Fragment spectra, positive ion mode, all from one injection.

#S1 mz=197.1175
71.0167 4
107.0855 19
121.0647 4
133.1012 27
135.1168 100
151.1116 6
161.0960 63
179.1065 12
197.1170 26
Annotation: [M+H]+ of C11H16O3. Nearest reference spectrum Loliolide, CC1(C)CC(O)CC2(C)OC(=O)C=C12; the fit is partial, so an isomer is as likely. (Organoheterocyclic compounds / Benzofurans). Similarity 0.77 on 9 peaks. RT 1.7 min.
Fragment ions: 197.1170: C11H17O3+ precursor; 179.1065: C11H15O2+ loss of H2O; 161.0960: C11H13O+ loss of 2 H2O; 151.1116: C10H15O+ loss of CH2O2; 135.1168: C10H15+ loss of CH2O3; 133.1012: C10H13+ loss of CH2O2 + H2O; 121.0647: C8H9O+ loss of C3H8O2; 107.0855: C8H11+ loss of C3H6O3

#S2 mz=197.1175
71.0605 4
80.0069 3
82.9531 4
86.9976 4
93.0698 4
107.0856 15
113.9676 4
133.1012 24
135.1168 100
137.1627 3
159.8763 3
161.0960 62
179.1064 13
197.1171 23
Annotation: [M+H]+ of C11H16O3. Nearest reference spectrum Loliolide, CC1(C)CC(O)CC2(C)OC(=O)C=C12; the fit is partial, so an isomer is as likely. Class: Benzofurans. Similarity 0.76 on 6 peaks. RT 1.4 min.
Fragment ions: 197.1171: C11H17O3+ precursor; 179.1064: C11H15O2+ loss of H2O; 161.0960: C11H13O+ loss of 2 H2O; 135.1168: C10H15+ loss of CH2O3; 133.1012: C10H13+ loss of CH2O2 + H2O; 107.0856: C8H11+ loss of C3H6O3; 93.0698: C7H9+ loss of C4H8O3

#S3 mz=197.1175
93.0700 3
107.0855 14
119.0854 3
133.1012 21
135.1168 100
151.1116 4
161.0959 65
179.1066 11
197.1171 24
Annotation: Tentative: Loliolide (C11H16O3, [M+H]+), CC1(C)CC(O)CC2(C)OC(=O)C=C12, or a close isomer. Belongs to Organoheterocyclic compounds / Benzofurans. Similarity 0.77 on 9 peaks. RT 1.7 min.
Fragment ions: 197.1171: C11H17O3+ precursor; 179.1066: C11H15O2+ loss of H2O; 161.0959: C11H13O+ loss of 2 H2O; 151.1116: C10H15O+ loss of CH2O2; 135.1168: C10H15+ loss of CH2O3; 133.1012: C10H13+ loss of CH2O2 + H2O; 119.0854: C9H11+ loss of C2H6O3; 107.0855: C8H11+ loss of C3H6O3; 93.0700: C7H9+ loss of C4H8O3

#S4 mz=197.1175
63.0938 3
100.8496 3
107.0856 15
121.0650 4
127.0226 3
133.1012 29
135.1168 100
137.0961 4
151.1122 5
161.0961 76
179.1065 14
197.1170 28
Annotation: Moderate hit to Loliolide, C12(C)CC(O)CC(C)(C)C1=CC(=O)O2; C11H16O3 as [M+H]+. The formula is firmer than the structure. Compound class: Organoheterocyclic compounds > Benzofurans. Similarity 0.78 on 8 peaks. RT 1.5 min.
Fragment ions: 197.1170: C11H17O3+ precursor; 179.1065: C11H15O2+ loss of H2O; 161.0961: C11H13O+ loss of 2 H2O; 151.1122: C10H15O+ loss of CH2O2; 137.0961: C9H13O+ loss of C2H4O2; 135.1168: C10H15+ loss of CH2O3; 133.1012: C10H13+ loss of CH2O2 + H2O; 121.0650: C8H9O+ loss of C3H8O2; 107.0856: C8H11+ loss of C3H6O3

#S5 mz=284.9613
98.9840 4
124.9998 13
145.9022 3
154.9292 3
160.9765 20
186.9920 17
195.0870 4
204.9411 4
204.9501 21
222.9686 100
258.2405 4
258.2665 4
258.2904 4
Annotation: C6H12Cl3O4P, [M+H]+: Tris(2-chloroethyl) phosphate or an isomer (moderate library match). O(CCCl)P(=O)(OCCCl)OCCCl. Compound class: Organic acids and derivatives / Organic phosphoric acids and derivatives. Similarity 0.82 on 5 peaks. RT 1.6 min.

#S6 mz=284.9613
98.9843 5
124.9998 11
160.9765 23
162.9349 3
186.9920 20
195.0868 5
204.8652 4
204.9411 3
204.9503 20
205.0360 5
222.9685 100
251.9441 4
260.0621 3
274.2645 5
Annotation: Formula C6H12Cl3O4P, ion [M+H]+. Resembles Tris(2-chloroethyl) phosphate (O(CCCl)P(=O)(OCCCl)OCCCl) but not peak for peak; possibly an isomer. Class: Organic acids and derivatives > Organic phosphoric acids and derivatives. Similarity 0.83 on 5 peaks. RT 1.8 min.

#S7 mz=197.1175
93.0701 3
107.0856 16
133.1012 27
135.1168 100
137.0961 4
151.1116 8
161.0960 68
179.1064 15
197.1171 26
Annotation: Tentative: Loliolide (C11H16O3, [M+H]+), C1(O)CC(C)(C)C2=CC(=O)OC2(C)C1, or a close isomer. (Organoheterocyclic compounds / Benzofurans). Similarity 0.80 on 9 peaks. RT 1.8 min.
Fragment ions: 197.1171: C11H17O3+ precursor; 179.1064: C11H15O2+ loss of H2O; 161.0960: C11H13O+ loss of 2 H2O; 151.1116: C10H15O+ loss of CH2O2; 137.0961: C9H13O+ loss of C2H4O2; 135.1168: C10H15+ loss of CH2O3; 133.1012: C10H13+ loss of CH2O2 + H2O; 107.0856: C8H11+ loss of C3H6O3; 93.0701: C7H9+ loss of C4H8O3

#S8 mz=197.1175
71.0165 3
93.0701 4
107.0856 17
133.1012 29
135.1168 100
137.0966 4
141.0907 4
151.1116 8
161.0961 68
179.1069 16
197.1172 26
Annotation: Formula C11H16O3, ion [M+H]+. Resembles Loliolide (CC1(C)CC(O)CC2(C)OC(=O)C=C12) but not peak for peak; possibly an isomer. Compound class: Organoheterocyclic compounds / Benzofurans. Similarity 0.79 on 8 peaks. RT 1.6 min.
Fragment ions: 197.1172: C11H17O3+ precursor; 179.1069: C11H15O2+ loss of H2O; 161.0961: C11H13O+ loss of 2 H2O; 151.1116: C10H15O+ loss of CH2O2; 137.0966: C9H13O+ loss of C2H4O2; 135.1168: C10H15+ loss of CH2O3; 133.1012: C10H13+ loss of CH2O2 + H2O; 107.0856: C8H11+ loss of C3H6O3; 93.0701: C7H9+ loss of C4H8O3

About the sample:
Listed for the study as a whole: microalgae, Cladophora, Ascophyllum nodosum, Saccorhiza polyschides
Mass spectrometer: LTQ Orbitrap
Study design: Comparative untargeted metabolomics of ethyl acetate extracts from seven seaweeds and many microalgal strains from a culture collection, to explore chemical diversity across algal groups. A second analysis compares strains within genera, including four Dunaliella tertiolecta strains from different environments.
Strain: CCAP 849-6
Material: microalgal culture extract
Extract: ethyl acetate
Title: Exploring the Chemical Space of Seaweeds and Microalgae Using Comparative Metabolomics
